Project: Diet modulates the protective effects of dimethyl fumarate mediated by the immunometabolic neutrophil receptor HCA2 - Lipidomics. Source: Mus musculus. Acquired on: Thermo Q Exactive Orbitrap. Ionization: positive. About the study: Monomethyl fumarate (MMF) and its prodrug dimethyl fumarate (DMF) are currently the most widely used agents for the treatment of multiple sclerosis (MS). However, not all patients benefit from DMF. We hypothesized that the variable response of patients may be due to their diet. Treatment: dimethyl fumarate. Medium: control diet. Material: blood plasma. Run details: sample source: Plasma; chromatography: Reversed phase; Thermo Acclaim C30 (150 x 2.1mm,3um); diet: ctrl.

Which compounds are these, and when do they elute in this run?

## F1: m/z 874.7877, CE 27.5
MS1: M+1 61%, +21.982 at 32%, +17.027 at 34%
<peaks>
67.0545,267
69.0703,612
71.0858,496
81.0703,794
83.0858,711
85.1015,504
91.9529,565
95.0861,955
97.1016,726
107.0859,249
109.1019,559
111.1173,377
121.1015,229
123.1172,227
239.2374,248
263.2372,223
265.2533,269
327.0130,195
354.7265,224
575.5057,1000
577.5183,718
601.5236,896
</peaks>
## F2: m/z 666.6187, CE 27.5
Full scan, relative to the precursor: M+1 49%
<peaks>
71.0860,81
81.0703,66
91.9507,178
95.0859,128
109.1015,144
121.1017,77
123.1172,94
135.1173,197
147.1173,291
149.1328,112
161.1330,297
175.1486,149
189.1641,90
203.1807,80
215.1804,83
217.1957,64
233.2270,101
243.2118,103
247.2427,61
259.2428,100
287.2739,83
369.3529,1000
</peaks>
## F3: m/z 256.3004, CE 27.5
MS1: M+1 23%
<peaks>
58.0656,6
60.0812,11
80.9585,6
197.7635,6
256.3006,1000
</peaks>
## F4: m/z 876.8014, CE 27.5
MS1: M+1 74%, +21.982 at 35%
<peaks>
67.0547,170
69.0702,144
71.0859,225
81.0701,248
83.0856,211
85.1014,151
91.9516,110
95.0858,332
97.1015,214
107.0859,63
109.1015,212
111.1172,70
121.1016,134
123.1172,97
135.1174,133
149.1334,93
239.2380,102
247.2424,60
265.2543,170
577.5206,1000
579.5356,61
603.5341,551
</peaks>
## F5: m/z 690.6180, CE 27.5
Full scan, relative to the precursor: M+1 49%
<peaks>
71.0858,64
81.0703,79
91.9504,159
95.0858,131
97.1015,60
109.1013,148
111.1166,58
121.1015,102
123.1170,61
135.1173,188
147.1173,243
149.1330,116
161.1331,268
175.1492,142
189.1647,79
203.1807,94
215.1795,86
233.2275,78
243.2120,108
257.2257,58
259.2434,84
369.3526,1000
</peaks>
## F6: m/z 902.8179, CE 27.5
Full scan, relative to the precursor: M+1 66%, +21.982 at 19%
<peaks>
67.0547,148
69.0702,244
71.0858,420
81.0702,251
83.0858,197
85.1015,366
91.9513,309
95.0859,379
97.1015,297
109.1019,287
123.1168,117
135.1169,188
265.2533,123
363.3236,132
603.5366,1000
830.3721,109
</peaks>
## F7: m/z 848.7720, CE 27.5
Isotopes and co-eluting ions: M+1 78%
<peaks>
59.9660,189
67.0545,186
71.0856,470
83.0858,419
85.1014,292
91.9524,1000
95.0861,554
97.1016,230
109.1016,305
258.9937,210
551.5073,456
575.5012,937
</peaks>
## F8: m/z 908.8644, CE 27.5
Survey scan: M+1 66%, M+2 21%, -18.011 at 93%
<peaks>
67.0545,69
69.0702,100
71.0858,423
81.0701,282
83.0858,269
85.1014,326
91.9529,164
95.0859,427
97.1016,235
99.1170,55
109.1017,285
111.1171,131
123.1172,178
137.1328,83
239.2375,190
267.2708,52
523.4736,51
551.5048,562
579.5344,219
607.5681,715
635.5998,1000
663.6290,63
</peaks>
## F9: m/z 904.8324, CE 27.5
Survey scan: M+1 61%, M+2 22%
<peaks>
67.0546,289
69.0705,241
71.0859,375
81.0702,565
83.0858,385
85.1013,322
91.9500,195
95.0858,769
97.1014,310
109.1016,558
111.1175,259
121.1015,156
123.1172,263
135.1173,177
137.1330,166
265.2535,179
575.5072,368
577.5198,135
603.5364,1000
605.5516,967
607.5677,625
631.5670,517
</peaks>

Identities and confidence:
F1 (874.7877): Lipid: TG 52:3 (C55H100O6, [M+NH4]+). Sum composition; the individual chains are not resolved. It comes off at 22.2 min.
Assigned peaks: 601.5236 = C39H69O4+ | 577.5183 = C37H69O4+ | 575.5057 = C37H67O4+ | 265.2533 = C18H33O+ | 263.2372 = C18H31O+ | 239.2374 = C16H31O+ | 123.1172 = C9H15+ | 121.1015 = C9H13+ | 111.1173 = C8H15+ | 109.1019 = C8H13+ | 107.0859 = C8H11+ | 97.1016 = C7H13+ | 95.0861 = C7H11+ | 85.1015 = C6H13+ | 83.0858 = C6H11+ | 81.0703 = C6H9+ | 71.0858 = C5H11+ | 69.0703 = C5H9+ | 67.0545 = C5H7+
F2 (666.6187): Lipid: CE 18:2 (C45H76O2, [M+NH4]+). Double-bond position and branching are not determined. It comes off at 21.7 min.
Assigned peaks: 369.3529 = C27H45+ | 287.2739 = C21H35+ | 259.2428 = C19H31+ | 247.2427 = C18H31+ | 243.2118 = C18H27+ | 233.2270 = C17H29+ | 217.1957 = C16H25+ | 215.1804 = C16H23+ | 203.1807 = C15H23+ | 189.1641 = C14H21+ | 175.1486 = C13H19+ | 161.1330 = C12H17+ | 149.1328 = C11H17+ | 147.1173 = C11H15+ | 135.1173 = C10H15+ | 123.1172 = C9H15+ | 121.1017 = C9H13+ | 109.1015 = C8H13+ | 95.0859 = C7H11+ | 81.0703 = C6H9+ | 71.0860 = C5H11+
F3 (256.3004): Composition C17H38N+; not identified further. Likely class: Organonitrogen compounds. It comes off at 22.5 min.
Assigned peaks: 256.3006 = precursor | 60.0812 = C3H10N+ | 58.0656 = C3H8N+
F4 (876.8014): triacylglycerol; TG 52:2; C55H102O6; [M+NH4]+. It comes off at 21.7 min.
Assigned peaks: 603.5341 = C39H71O4+ | 579.5356 = C37H71O4+ | 577.5206 = C37H69O4+ | 265.2543 = C18H33O+ | 247.2424 = C18H31+ | 239.2380 = C16H31O+ | 149.1334 = C11H17+ | 135.1174 = C10H15+ | 123.1172 = C9H15+ | 121.1016 = C9H13+ | 111.1172 = C8H15+ | 109.1015 = C8H13+ | 107.0859 = C8H11+ | 97.1015 = C7H13+ | 95.0858 = C7H11+ | 85.1014 = C6H13+ | 83.0856 = C6H11+ | 81.0701 = C6H9+ | 71.0859 = C5H11+ | 69.0702 = C5H9+ | 67.0547 = C5H7+
F5 (690.6180): cholesteryl ester; CE 20:4; C47H76O2; [M+NH4]+. It comes off at 21.6 min.
Assigned peaks: 369.3526 = C27H45+ | 259.2434 = C19H31+ | 257.2257 = C19H29+ | 243.2120 = C18H27+ | 233.2275 = C17H29+ | 215.1795 = C16H23+ | 203.1807 = C15H23+ | 189.1647 = C14H21+ | 175.1492 = C13H19+ | 161.1331 = C12H17+ | 149.1330 = C11H17+ | 147.1173 = C11H15+ | 135.1173 = C10H15+ | 123.1170 = C9H15+ | 121.1015 = C9H13+ | 111.1166 = C8H15+ | 109.1013 = C8H13+ | 97.1015 = C7H13+ | 95.0858 = C7H11+ | 81.0703 = C6H9+ | 71.0858 = C5H11+
F6 (902.8179): [M+NH4]+ of TG 54:3, C57H104O6 (rule-based lipid annotation). It comes off at 22.3 min.
Assigned peaks: 603.5366 = C39H71O4+ | 265.2533 = C18H33O+ | 135.1169 = C10H15+ | 123.1168 = C9H15+ | 109.1019 = C8H13+ | 97.1015 = C7H13+ | 95.0859 = C7H11+ | 85.1015 = C6H13+ | 83.0858 = C6H11+ | 81.0702 = C6H9+ | 71.0858 = C5H11+ | 69.0702 = C5H9+ | 67.0547 = C5H7+
F7 (848.7720): Lipid: TG 50:2 (C53H98O6, [M+NH4]+). Only the total of carbons and double bonds is known. It comes off at 21.6 min.
Assigned peaks: 575.5012 = C37H67O4+ | 551.5073 = C35H67O4+ | 109.1016 = C8H13+ | 97.1016 = C7H13+ | 95.0861 = C7H11+ | 85.1014 = C6H13+ | 83.0858 = C6H11+ | 71.0856 = C5H11+ | 67.0545 = C5H7+
F8 (908.8644): Level 3: TG 54:0 | C57H110O6 | [M+NH4]+. It comes off at 22.0 min.
Assigned peaks: 663.6290 = C43H83O4+ | 635.5998 = C41H79O4+ | 607.5681 = C39H75O4+ | 579.5344 = C37H71O4+ | 551.5048 = C35H67O4+ | 523.4736 = C33H63O4+ | 267.2708 = C18H35O+ | 239.2375 = C16H31O+ | 137.1328 = C10H17+ | 123.1172 = C9H15+ | 111.1171 = C8H15+ | 109.1017 = C8H13+ | 99.1170 = C7H15+ | 97.1016 = C7H13+ | 95.0859 = C7H11+ | 85.1014 = C6H13+ | 83.0858 = C6H11+ | 81.0701 = C6H9+ | 71.0858 = C5H11+ | 69.0702 = C5H9+ | 67.0545 = C5H7+
F9 (904.8324): triacylglycerol; TG 54:2; C57H106O6; [M+NH4]+. It comes off at 21.6 min.
Assigned peaks: 631.5670 = C41H75O4+ | 607.5677 = C39H75O4+ | 605.5516 = C39H73O4+ | 603.5364 = C39H71O4+ | 577.5198 = C37H69O4+ | 575.5072 = C37H67O4+ | 265.2535 = C18H33O+ | 137.1330 = C10H17+ | 135.1173 = C10H15+ | 123.1172 = C9H15+ | 121.1015 = C9H13+ | 111.1175 = C8H15+ | 109.1016 = C8H13+ | 97.1014 = C7H13+ | 95.0858 = C7H11+ | 85.1013 = C6H13+ | 83.0858 = C6H11+ | 81.0702 = C6H9+ | 71.0859 = C5H11+ | 69.0705 = C5H9+ | 67.0546 = C5H7+
